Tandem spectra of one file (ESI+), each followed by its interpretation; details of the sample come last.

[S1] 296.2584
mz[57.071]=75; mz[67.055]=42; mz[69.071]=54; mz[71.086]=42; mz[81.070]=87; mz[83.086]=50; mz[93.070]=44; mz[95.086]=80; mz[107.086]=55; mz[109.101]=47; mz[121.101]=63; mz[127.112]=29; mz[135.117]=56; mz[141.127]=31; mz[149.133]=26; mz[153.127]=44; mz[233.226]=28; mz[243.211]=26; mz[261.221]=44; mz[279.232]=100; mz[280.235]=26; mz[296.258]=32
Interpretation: The ion is C18H34NO2+. RT = 5.4 min.
Peaks: 296.258 = C18H34NO2+ (precursor); 279.232 = C18H31O2+ (loss of NH3); 261.221 = C18H29O+ (loss of H2O + NH3); 243.211 = C18H27+ (loss of 2 H2O + NH3); 233.226 = C17H29+ (loss of CH5NO2); 153.127 = C10H17O+; 149.133 = C11H17+; 141.127 = C9H17O+; 135.117 = C10H15+; 127.112 = C8H15O+; 121.101 = C9H13+; 109.101 = C8H13+; 107.086 = C8H11+; 95.086 = C7H11+; 93.070 = C7H9+; 83.086 = C6H11+; 81.070 = C6H9+; 71.086 = C5H11+; 69.071 = C5H9+; 67.055 = C5H7+; 57.071 = C4H9+

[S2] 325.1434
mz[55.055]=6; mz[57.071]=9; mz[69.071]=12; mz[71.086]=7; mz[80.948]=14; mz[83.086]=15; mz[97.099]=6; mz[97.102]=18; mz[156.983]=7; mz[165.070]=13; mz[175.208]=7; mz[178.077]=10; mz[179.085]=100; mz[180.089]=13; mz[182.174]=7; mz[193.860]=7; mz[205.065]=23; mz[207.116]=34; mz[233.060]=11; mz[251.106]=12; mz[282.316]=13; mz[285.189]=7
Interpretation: C20H21O4+; most likely C20H20O4 as [M+H]+. No structure assigned. RT = 5.5 min.
Ranked candidates for C20H20O4 [M+H]+: 15% CCOC(=O)C1(C(=O)OCC)Cc2ccccc2-c2ccccc21 (in silico); 7% ethyl 9-(2-ethoxy-2-oxoethyl)fluorene-9-carboxylate, CCOC(=O)CC1(C(=O)OCC)c2ccccc2-c2ccccc21; 5% diethyl 2-(9H-fluoren-9-yl)propanedioate, CCOC(=O)C(C(=O)OCC)C1c2ccccc2-c2ccccc21; 73% not listed
Peaks: 251.106 = C17H15O2+ (loss of C3H6O2); 205.065 = C15H9O+; 179.085 = C14H11+; 165.070 = C13H9+; 97.102 = C7H13+; 83.086 = C6H11+; 71.086 = C5H11+; 69.071 = C5H9+; 57.071 = C4H9+; 55.055 = C4H7+

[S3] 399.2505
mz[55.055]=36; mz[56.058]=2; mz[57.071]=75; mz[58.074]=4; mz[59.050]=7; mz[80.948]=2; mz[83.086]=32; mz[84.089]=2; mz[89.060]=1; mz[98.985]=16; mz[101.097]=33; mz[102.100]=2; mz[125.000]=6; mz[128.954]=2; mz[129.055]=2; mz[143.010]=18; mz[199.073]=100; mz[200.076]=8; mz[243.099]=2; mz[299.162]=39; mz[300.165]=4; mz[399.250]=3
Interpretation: Best structure, with high confidence: Tri(butoxyethyl)phosphate, CCCCOCCOP(=O)(OCCOCCCC)OCCOCCCC (C18H39O7P, [M+H]+). Likely class: Organic phosphoric acids and derivatives. RT = 5.6 min.
Ranked candidates for C18H39O7P [M+H]+: 97% Tri(butoxyethyl)phosphate, CCCCOCCOP(=O)(OCCOCCCC)OCCOCCCC; 3% not listed
Peaks: 399.250 = C18H40O7P+ (precursor); 299.162 = C12H28O6P+ (*OP(=O)(OCCOCCCC)OCCOCCCC); 199.073 = C6H16O5P+; 143.010 = C2H8O5P+; 125.000 = C2H6O4P+; 101.097 = C6H13O+ (*CCOCCCC); 98.985 = H4O4P+; 83.086 = C6H11+; 59.050 = C3H7O+; 57.071 = C4H9+ (*CCCC); 55.055 = C4H7+

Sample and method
MS platform: Q Exactive
Study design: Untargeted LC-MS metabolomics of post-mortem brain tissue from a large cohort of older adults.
Sample metadata: run type: blank
Dataset: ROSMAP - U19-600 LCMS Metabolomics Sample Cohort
